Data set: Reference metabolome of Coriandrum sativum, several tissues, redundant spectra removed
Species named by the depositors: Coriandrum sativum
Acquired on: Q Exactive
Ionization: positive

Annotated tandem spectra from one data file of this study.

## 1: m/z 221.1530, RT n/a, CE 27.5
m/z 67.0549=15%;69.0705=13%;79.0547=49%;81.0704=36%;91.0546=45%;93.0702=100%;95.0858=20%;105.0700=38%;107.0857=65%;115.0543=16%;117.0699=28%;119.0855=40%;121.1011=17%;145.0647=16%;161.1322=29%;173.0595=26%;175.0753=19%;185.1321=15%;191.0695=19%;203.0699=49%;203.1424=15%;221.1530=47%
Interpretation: Composition C14H21O2+; not identified further.
Peaks:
- 67.0549 C5H7+
- 69.0705 C5H9+
- 79.0547 C6H7+
- 81.0704 C6H9+
- 91.0546 C7H7+
- 93.0702 C7H9+
- 95.0858 C7H11+
- 105.0700 C8H9+
- 107.0857 C8H11+
- 115.0543 C9H7+
- 117.0699 C9H9+
- 119.0855 C9H11+
- 121.1011 C9H13+
- 161.1322 C12H17+
- 185.1321 C14H17+
- 203.1424 C14H19O+
- 221.1530 C14H21O2+ (precursor)

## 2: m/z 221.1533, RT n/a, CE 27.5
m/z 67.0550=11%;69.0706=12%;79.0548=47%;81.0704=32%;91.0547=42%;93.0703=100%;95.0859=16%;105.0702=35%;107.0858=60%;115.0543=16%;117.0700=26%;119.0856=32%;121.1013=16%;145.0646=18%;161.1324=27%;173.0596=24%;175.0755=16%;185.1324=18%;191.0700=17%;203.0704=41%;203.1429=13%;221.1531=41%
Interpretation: Composition C14H21O2+; not identified further.
Peaks:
- 67.0550 C5H7+
- 69.0706 C5H9+
- 79.0548 C6H7+
- 81.0704 C6H9+
- 91.0547 C7H7+
- 93.0703 C7H9+
- 95.0859 C7H11+
- 105.0702 C8H9+
- 107.0858 C8H11+
- 115.0543 C9H7+
- 117.0700 C9H9+
- 119.0856 C9H11+
- 121.1013 C9H13+
- 161.1324 C12H17+
- 185.1324 C14H17+
- 203.1429 C14H19O+
- 221.1531 C14H21O2+ (precursor)

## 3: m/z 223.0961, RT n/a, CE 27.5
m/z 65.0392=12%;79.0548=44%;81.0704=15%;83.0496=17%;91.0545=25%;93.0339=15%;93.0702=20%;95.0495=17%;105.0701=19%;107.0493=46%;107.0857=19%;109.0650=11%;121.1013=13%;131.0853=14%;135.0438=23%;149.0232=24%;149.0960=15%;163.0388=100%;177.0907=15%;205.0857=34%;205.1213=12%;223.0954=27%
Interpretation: Likely formula C12H14O4 ([M+H]+, ion C12H15O4+).
Peaks:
- 65.0392 C5H5+
- 79.0548 C6H7+
- 81.0704 C6H9+
- 83.0496 C5H7O+
- 91.0545 C7H7+
- 93.0339 C6H5O+
- 93.0702 C7H9+
- 95.0495 C6H7O+
- 105.0701 C8H9+
- 107.0493 C7H7O+
- 107.0857 C8H11+
- 109.0650 C7H9O+
- 121.1013 C9H13+
- 131.0853 C10H11+
- 135.0438 C8H7O2+
- 149.0232 C8H5O3+
- 149.0960 C10H13O+
- 163.0388 C9H7O3+
- 177.0907 C11H13O2+
- 205.0857 C12H13O3+
- 223.0954 C12H15O4+ (precursor)

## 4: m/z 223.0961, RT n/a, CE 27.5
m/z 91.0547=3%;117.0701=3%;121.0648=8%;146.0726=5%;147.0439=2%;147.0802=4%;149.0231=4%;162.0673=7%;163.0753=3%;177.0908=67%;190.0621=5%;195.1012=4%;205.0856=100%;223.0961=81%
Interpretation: Likely formula C12H14O4 ([M+H]+, ion C12H15O4+).
Peaks:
- 121.0648 C8H9O+
- 147.0802 C10H11O+
- 177.0908 C11H13O2+
- 205.0856 C12H13O3+
- 223.0961 C12H15O4+ (precursor)
Ranked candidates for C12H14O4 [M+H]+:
- dimecrotic acid, COc1ccc(C(C)=CC(=O)O)c(OC)c1, p=34%
- 3-ethyl-5,7-dimethoxy-3H-2-benzofuran-1-one, CCC1OC(=O)c2c(OC)cc(OC)cc21, p=9%
- COc1cc2c(c(OC)c1)C(=O)OC(C)C2, p=5%
- 5,7-dimethoxy-3,3-dimethyl-2-benzofuran-1-one, COc1cc(OC)c2c(c1)C(C)(C)OC2=O, p=3%
- none of these, p=49%

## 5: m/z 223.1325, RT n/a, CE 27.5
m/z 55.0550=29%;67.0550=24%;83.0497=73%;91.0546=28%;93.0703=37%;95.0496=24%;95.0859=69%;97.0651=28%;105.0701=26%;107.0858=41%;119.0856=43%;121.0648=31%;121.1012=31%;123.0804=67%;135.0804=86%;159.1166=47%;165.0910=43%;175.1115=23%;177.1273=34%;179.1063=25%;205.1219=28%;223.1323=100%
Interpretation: Composition C13H19O3+; not identified further.
Peaks:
- 55.0550 C4H7+
- 67.0550 C5H7+
- 83.0497 C5H7O+
- 91.0546 C7H7+
- 93.0703 C7H9+
- 95.0496 C6H7O+
- 95.0859 C7H11+
- 97.0651 C6H9O+
- 105.0701 C8H9+
- 107.0858 C8H11+
- 119.0856 C9H11+
- 121.0648 C8H9O+
- 121.1012 C9H13+
- 123.0804 C8H11O+
- 135.0804 C9H11O+
- 159.1166 C12H15+
- 165.0910 C10H13O2+
- 175.1115 C12H15O+
- 177.1273 C12H17O+
- 179.1063 C11H15O2+
- 205.1219 C13H17O2+
- 223.1323 C13H19O3+ (precursor)

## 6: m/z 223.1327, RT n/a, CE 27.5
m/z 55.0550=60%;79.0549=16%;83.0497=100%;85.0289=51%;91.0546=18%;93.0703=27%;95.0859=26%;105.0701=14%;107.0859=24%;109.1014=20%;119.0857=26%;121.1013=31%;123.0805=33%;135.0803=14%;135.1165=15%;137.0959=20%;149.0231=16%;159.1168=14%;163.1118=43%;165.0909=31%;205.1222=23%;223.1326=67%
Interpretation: Composition C13H19O3+; not identified further.
Peaks:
- 55.0550 C4H7+
- 79.0549 C6H7+
- 83.0497 C5H7O+
- 85.0289 C4H5O2+
- 91.0546 C7H7+
- 93.0703 C7H9+
- 95.0859 C7H11+
- 105.0701 C8H9+
- 107.0859 C8H11+
- 109.1014 C8H13+
- 119.0857 C9H11+
- 121.1013 C9H13+
- 123.0805 C8H11O+
- 135.0803 C9H11O+
- 135.1165 C10H15+
- 137.0959 C9H13O+
- 159.1168 C12H15+
- 163.1118 C11H15O+
- 165.0909 C10H13O2+
- 205.1222 C13H17O2+
- 223.1326 C13H19O3+ (precursor)

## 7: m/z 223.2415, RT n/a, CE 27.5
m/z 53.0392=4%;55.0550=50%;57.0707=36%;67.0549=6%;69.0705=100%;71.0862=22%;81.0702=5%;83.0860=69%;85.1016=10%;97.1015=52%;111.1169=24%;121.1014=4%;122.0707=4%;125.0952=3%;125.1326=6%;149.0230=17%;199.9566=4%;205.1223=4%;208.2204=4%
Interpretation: Composition C16H31+; not identified further.
Peaks:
- 55.0550 C4H7+
- 57.0707 C4H9+
- 67.0549 C5H7+
- 69.0705 C5H9+
- 71.0862 C5H11+
- 81.0702 C6H9+
- 83.0860 C6H11+
- 85.1016 C6H13+
- 97.1015 C7H13+
- 111.1169 C8H15+
- 125.1326 C9H17+

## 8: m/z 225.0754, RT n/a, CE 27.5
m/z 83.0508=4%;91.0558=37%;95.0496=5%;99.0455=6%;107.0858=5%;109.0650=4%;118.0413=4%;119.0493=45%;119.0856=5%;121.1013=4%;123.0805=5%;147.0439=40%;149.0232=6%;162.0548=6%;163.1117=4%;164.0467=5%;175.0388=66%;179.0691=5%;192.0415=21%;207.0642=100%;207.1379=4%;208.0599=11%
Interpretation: [M+H]+ of Sinapic acid (C11H12O5); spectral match. COc1cc(C=CC(=O)O)cc(OC)c1O. (Cinnamic acids and derivatives).
Peaks:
- 95.0496 C6H7O+
- 119.0493 C8H7O+
- 147.0439 C9H7O2+ coumaroyl acylium
- 149.0232 C8H5O3+
- 175.0388 C10H7O3+
- 192.0415 C10H8O4+•

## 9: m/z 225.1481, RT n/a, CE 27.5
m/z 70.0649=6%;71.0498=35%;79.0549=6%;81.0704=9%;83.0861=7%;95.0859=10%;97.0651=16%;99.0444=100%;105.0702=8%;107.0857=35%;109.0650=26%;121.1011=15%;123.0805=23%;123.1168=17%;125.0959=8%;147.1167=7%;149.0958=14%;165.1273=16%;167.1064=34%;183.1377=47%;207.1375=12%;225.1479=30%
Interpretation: Composition C13H21O3+; not identified further.
Peaks:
- 71.0498 C4H7O+
- 79.0549 C6H7+
- 81.0704 C6H9+
- 83.0861 C6H11+
- 95.0859 C7H11+
- 97.0651 C6H9O+
- 99.0444 C5H7O2+
- 105.0702 C8H9+
- 107.0857 C8H11+
- 109.0650 C7H9O+
- 121.1011 C9H13+
- 123.0805 C8H11O+
- 123.1168 C9H15+
- 125.0959 C8H13O+
- 147.1167 C11H15+
- 149.0958 C10H13O+
- 165.1273 C11H17O+
- 167.1064 C10H15O2+
- 183.1377 C11H19O2+
- 207.1375 C13H19O2+
- 225.1479 C13H21O3+ (precursor)

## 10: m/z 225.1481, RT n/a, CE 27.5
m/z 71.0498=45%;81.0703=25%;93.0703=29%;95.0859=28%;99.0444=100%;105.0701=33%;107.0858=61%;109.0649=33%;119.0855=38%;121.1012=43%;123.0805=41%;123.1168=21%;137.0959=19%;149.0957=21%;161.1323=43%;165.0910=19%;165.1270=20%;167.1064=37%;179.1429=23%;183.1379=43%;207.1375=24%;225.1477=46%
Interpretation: Likely formula C13H20O3 ([M+H]+, ion C13H21O3+).
Peaks:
- 71.0498 C4H7O+
- 81.0703 C6H9+
- 93.0703 C7H9+
- 95.0859 C7H11+
- 99.0444 C5H7O2+
- 105.0701 C8H9+
- 107.0858 C8H11+
- 109.0649 C7H9O+
- 119.0855 C9H11+
- 121.1012 C9H13+
- 123.0805 C8H11O+
- 123.1168 C9H15+
- 137.0959 C9H13O+
- 149.0957 C10H13O+
- 161.1323 C12H17+
- 165.0910 C10H13O2+
- 165.1270 C11H17O+
- 167.1064 C10H15O2+
- 179.1429 C12H19O+
- 183.1379 C11H19O2+
- 207.1375 C13H19O2+
- 225.1477 C13H21O3+ (precursor)

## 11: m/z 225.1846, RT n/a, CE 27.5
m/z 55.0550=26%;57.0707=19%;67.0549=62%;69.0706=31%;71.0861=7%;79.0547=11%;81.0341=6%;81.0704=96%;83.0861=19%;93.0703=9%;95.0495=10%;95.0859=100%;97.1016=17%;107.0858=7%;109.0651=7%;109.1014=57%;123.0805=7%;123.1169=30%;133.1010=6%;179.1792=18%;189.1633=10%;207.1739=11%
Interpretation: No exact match. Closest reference: FA 18:2;O ([M+H-H2O]+ 279.2319), shifted by -54.0470 (-C4H6). 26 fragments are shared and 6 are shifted. That gives C14H25O2+. Treat the relationship as a lead only.
Peaks:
- 55.0550 C4H7+
- 57.0707 C4H9+
- 67.0549 C5H7+
- 69.0706 C5H9+
- 71.0861 C5H11+
- 79.0547 C6H7+
- 81.0341 C5H5O+
- 81.0704 C6H9+
- 83.0861 C6H11+
- 93.0703 C7H9+
- 95.0495 C6H7O+
- 95.0859 C7H11+
- 97.1016 C7H13+
- 107.0858 C8H11+
- 109.0651 C7H9O+
- 109.1014 C8H13+
- 123.0805 C8H11O+
- 123.1169 C9H15+
- 207.1739 C14H23O+

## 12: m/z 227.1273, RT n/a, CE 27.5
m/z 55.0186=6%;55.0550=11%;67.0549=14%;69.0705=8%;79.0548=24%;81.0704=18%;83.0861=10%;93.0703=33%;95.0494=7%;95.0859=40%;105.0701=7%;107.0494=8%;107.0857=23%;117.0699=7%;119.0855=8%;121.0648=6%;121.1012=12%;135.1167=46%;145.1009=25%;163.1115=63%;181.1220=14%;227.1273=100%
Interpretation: Likely formula C12H18O4 ([M+H]+, ion C12H19O4+).
Peaks:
- 55.0186 C3H3O+
- 55.0550 C4H7+
- 67.0549 C5H7+
- 69.0705 C5H9+
- 79.0548 C6H7+
- 81.0704 C6H9+
- 83.0861 C6H11+
- 93.0703 C7H9+
- 95.0494 C6H7O+
- 95.0859 C7H11+
- 105.0701 C8H9+
- 107.0494 C7H7O+
- 107.0857 C8H11+
- 117.0699 C9H9+
- 119.0855 C9H11+
- 121.0648 C8H9O+
- 121.1012 C9H13+
- 135.1167 C10H15+
- 145.1009 C11H13+
- 163.1115 C11H15O+
- 181.1220 C11H17O2+
- 227.1273 C12H19O4+ (precursor)

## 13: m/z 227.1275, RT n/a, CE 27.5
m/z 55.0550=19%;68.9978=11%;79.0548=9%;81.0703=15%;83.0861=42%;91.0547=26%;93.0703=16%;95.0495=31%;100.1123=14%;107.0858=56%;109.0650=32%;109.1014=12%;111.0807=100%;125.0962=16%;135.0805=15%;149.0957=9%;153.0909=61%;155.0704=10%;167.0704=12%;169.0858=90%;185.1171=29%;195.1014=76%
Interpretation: Likely formula C12H18O4 ([M+H]+, ion C12H19O4+). Class: Keto acids and derivatives.
Peaks:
- 55.0550 C4H7+
- 68.9978 C3HO2+
- 79.0548 C6H7+
- 81.0703 C6H9+
- 83.0861 C6H11+
- 91.0547 C7H7+
- 93.0703 C7H9+
- 95.0495 C6H7O+
- 107.0858 C8H11+
- 109.0650 C7H9O+
- 109.1014 C8H13+
- 111.0807 C7H11O+
- 125.0962 C8H13O+
- 135.0805 C9H11O+
- 149.0957 C10H13O+
- 153.0909 C9H13O2+
- 155.0704 C8H11O3+
- 167.0704 C9H11O3+
- 169.0858 C9H13O3+
- 185.1171 C10H17O3+
- 195.1014 C11H15O3+

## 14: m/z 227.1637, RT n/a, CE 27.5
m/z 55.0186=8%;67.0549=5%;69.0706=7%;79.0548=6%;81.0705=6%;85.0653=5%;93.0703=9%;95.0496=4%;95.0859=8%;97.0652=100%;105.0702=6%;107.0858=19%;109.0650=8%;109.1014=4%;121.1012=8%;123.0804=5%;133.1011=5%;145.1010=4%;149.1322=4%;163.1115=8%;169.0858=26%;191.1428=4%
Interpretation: Likely formula C13H22O3 ([M+H]+, ion C13H23O3+).
Peaks:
- 55.0186 C3H3O+
- 67.0549 C5H7+
- 69.0706 C5H9+
- 79.0548 C6H7+
- 81.0705 C6H9+
- 85.0653 C5H9O+
- 93.0703 C7H9+
- 95.0496 C6H7O+
- 95.0859 C7H11+
- 97.0652 C6H9O+
- 105.0702 C8H9+
- 107.0858 C8H11+
- 109.0650 C7H9O+
- 109.1014 C8H13+
- 121.1012 C9H13+
- 123.0804 C8H11O+
- 133.1011 C10H13+
- 149.1322 C11H17+
- 163.1115 C11H15O+
- 169.0858 C9H13O3+
- 191.1428 C13H19O+

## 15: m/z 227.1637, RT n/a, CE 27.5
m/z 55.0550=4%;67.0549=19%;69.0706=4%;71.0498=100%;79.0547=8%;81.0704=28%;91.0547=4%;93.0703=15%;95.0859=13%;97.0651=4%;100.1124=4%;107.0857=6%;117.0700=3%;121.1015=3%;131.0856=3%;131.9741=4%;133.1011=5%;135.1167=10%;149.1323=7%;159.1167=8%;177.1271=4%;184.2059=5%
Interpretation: Composition C13H23O3+; not identified further.
Peaks:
- 67.0549 C5H7+
- 71.0498 C4H7O+
- 79.0547 C6H7+
- 81.0704 C6H9+
- 91.0547 C7H7+
- 93.0703 C7H9+
- 95.0859 C7H11+
- 107.0857 C8H11+
- 133.1011 C10H13+
- 135.1167 C10H15+
- 149.1323 C11H17+
- 159.1167 C12H15+

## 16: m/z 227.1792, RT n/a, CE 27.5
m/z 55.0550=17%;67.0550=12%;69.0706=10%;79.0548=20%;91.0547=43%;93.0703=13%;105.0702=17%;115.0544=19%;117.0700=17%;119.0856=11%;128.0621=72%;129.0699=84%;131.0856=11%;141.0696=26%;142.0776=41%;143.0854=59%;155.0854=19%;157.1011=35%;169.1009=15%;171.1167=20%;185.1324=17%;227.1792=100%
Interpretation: Composition C17H23+; not identified further.
Peaks:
- 55.0550 C4H7+
- 67.0550 C5H7+
- 69.0706 C5H9+
- 79.0548 C6H7+
- 91.0547 C7H7+
- 93.0703 C7H9+
- 105.0702 C8H9+
- 115.0544 C9H7+
- 117.0700 C9H9+
- 119.0856 C9H11+
- 128.0621 C10H8+•
- 129.0699 C10H9+
- 131.0856 C10H11+
- 141.0696 C11H9+
- 142.0776 C11H10+•
- 143.0854 C11H11+
- 155.0854 C12H11+
- 157.1011 C12H13+
- 169.1009 C13H13+
- 171.1167 C13H15+
- 185.1324 C14H17+
- 227.1792 C17H23+ (precursor)

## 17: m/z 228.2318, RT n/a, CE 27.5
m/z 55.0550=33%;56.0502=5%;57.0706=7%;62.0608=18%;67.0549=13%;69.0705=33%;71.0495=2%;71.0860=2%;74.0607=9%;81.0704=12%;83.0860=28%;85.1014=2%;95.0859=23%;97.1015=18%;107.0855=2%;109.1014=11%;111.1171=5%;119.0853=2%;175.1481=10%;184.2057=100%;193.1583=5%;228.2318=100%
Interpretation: Likely formula C14H29NO ([M+H]+, ion C14H30NO+).
Peaks:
- 55.0550 C4H7+
- 56.0502 C3H6N+
- 57.0706 C4H9+
- 62.0608 C2H8NO+
- 67.0549 C5H7+
- 69.0705 C5H9+
- 74.0607 C3H8NO+
- 81.0704 C6H9+
- 83.0860 C6H11+
- 95.0859 C7H11+
- 97.1015 C7H13+
- 109.1014 C8H13+
- 111.1171 C8H15+
- 184.2057 C12H26N+
- 228.2318 C14H30NO+ (precursor)
Ranked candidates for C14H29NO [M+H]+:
- 2-(dodec-1-enylamino)ethanol, CCCCCCCCCCC=CNCCO, p=33%
- 1-(dodec-1-enylamino)ethanol, CCCCCCCCCCC=CNC(C)O, p=21%
- none of these, p=46%

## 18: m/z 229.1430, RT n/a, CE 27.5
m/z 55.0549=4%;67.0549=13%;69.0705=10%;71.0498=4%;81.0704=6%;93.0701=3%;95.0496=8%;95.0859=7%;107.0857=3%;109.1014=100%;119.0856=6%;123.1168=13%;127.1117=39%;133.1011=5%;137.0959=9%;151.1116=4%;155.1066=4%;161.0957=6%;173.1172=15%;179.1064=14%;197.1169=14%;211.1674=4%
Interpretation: Likely formula C12H20O4 ([M+H]+, ion C12H21O4+). Class: Keto acids and derivatives.
Peaks:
- 67.0549 C5H7+
- 69.0705 C5H9+
- 81.0704 C6H9+
- 95.0496 C6H7O+
- 95.0859 C7H11+
- 109.1014 C8H13+
- 119.0856 C9H11+
- 123.1168 C9H15+
- 127.1117 C8H15O+
- 133.1011 C10H13+
- 137.0959 C9H13O+
- 155.1066 C9H15O2+
- 161.0957 C11H13O+
- 173.1172 C9H17O3+
- 179.1064 C11H15O2+
- 197.1169 C11H17O3+

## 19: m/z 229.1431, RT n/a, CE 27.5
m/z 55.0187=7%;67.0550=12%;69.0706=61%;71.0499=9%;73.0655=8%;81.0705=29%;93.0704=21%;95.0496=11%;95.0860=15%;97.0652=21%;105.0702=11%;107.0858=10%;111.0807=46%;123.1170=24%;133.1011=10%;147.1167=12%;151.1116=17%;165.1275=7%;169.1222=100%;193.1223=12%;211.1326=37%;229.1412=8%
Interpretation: Likely formula C12H20O4 ([M+H]+, ion C12H21O4+).
Peaks:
- 55.0187 C3H3O+
- 67.0550 C5H7+
- 69.0706 C5H9+
- 71.0499 C4H7O+
- 73.0655 C4H9O+
- 81.0705 C6H9+
- 93.0704 C7H9+
- 95.0496 C6H7O+
- 95.0860 C7H11+
- 97.0652 C6H9O+
- 105.0702 C8H9+
- 107.0858 C8H11+
- 111.0807 C7H11O+
- 123.1170 C9H15+
- 133.1011 C10H13+
- 147.1167 C11H15+
- 151.1116 C10H15O+
- 165.1275 C11H17O+
- 169.1222 C10H17O2+
- 193.1223 C12H17O2+
- 211.1326 C12H19O3+
- 229.1412 C12H21O4+ (precursor)

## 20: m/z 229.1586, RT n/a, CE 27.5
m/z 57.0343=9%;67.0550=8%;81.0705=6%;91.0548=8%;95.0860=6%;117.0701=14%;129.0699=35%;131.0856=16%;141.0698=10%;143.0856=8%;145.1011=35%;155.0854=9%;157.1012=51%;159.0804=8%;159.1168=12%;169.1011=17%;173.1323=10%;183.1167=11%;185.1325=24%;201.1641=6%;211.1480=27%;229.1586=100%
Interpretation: Composition C16H21O+; not identified further.
Peaks:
- 57.0343 C3H5O+
- 67.0550 C5H7+
- 81.0705 C6H9+
- 91.0548 C7H7+
- 95.0860 C7H11+
- 117.0701 C9H9+
- 129.0699 C10H9+
- 131.0856 C10H11+
- 141.0698 C11H9+
- 143.0856 C11H11+
- 145.1011 C11H13+
- 155.0854 C12H11+
- 157.1012 C12H13+
- 159.0804 C11H11O+
- 159.1168 C12H15+
- 169.1011 C13H13+
- 173.1323 C13H17+
- 183.1167 C14H15+
- 185.1325 C14H17+
- 201.1641 C15H21+
- 211.1480 C16H19+
- 229.1586 C16H21O+ (precursor)

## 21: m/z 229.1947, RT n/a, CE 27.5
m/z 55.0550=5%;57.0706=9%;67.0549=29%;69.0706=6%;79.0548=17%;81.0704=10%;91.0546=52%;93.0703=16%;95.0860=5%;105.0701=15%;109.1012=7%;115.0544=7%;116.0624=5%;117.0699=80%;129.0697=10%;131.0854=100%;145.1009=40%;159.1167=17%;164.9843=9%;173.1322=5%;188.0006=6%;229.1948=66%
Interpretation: Composition C17H25+; not identified further.
Peaks:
- 55.0550 C4H7+
- 57.0706 C4H9+
- 67.0549 C5H7+
- 69.0706 C5H9+
- 79.0548 C6H7+
- 81.0704 C6H9+
- 91.0546 C7H7+
- 93.0703 C7H9+
- 95.0860 C7H11+
- 105.0701 C8H9+
- 109.1012 C8H13+
- 115.0544 C9H7+
- 117.0699 C9H9+
- 129.0697 C10H9+
- 131.0854 C10H11+
- 145.1009 C11H13+
- 159.1167 C12H15+
- 173.1322 C13H17+
- 229.1948 C17H25+ (precursor)

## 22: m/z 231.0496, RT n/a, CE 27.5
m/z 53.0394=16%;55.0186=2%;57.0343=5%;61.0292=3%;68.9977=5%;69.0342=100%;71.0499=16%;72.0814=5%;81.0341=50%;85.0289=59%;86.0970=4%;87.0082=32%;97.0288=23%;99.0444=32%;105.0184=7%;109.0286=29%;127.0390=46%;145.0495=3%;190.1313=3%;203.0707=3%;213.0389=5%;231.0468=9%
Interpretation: Composition C9H11O7+; not identified further.
Peaks:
- 53.0394 C4H5+
- 57.0343 C3H5O+
- 68.9977 C3HO2+
- 69.0342 C4H5O+
- 71.0499 C4H7O+
- 81.0341 C5H5O+
- 85.0289 C4H5O2+
- 87.0082 C3H3O3+
- 97.0288 C5H5O2+
- 99.0444 C5H7O2+
- 105.0184 C3H5O4+
- 109.0286 C6H5O2+
- 127.0390 C6H7O3+
- 213.0389 C9H9O6+

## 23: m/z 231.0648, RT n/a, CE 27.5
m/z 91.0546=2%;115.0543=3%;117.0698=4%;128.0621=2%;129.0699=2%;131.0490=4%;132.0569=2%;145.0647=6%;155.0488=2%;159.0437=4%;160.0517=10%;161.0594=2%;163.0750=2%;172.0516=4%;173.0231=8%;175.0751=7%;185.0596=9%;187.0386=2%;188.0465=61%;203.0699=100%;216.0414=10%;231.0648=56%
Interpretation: Composition C13H11O4+; not identified further.
Peaks:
- 117.0698 C9H9+
- 131.0490 C9H7O+
- 145.0647 C10H9O+
- 160.0517 C10H8O2+•
- 175.0751 C11H11O2+
- 185.0596 C12H9O2+
- 188.0465 C11H8O3+•
- 203.0699 C12H11O3+
- 216.0414 C12H8O4+•
- 231.0648 C13H11O4+ (precursor)

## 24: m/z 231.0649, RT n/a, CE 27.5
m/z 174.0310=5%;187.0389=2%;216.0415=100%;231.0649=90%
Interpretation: Likely formula C13H10O4 ([M+H]+, ion C13H11O4+).
Peaks:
- 216.0415 C12H8O4+•
- 231.0649 C13H11O4+ (precursor)
Ranked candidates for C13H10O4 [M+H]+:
- 1-(4-methoxyfuro[2,3-f][1]benzofuran-8-yl)ethanone, COc1c2ccoc2c(C(C)=O)c2ccoc12, p=9%
- Coriandrin, COc1c2ccoc2cc2cc(C)oc(=O)c12, p=8%
- Visnagin, COc1c2ccoc2cc2oc(C)cc(=O)c12, p=5%
- none of these, p=78%

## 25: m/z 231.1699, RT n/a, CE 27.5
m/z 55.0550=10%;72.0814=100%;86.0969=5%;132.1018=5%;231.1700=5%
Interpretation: Likely formula C11H22N2O3 ([M+H]+, ion C11H23N2O3+).
Peaks:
- 55.0550 C4H7+
- 72.0814 C4H10N+
- 86.0969 C5H12N+
- 132.1018 C6H14NO2+
- 231.1700 C11H23N2O3+ (precursor)
Ranked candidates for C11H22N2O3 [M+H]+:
- Valylleucine, CC(C)CC(NC(=O)C(N)C(C)C)C(=O)O, p=8%
- ValylIsoleucine, CCC(C)C(NC(=O)C(N)C(C)C)C(=O)O, p=5%
- none of these, p=87%
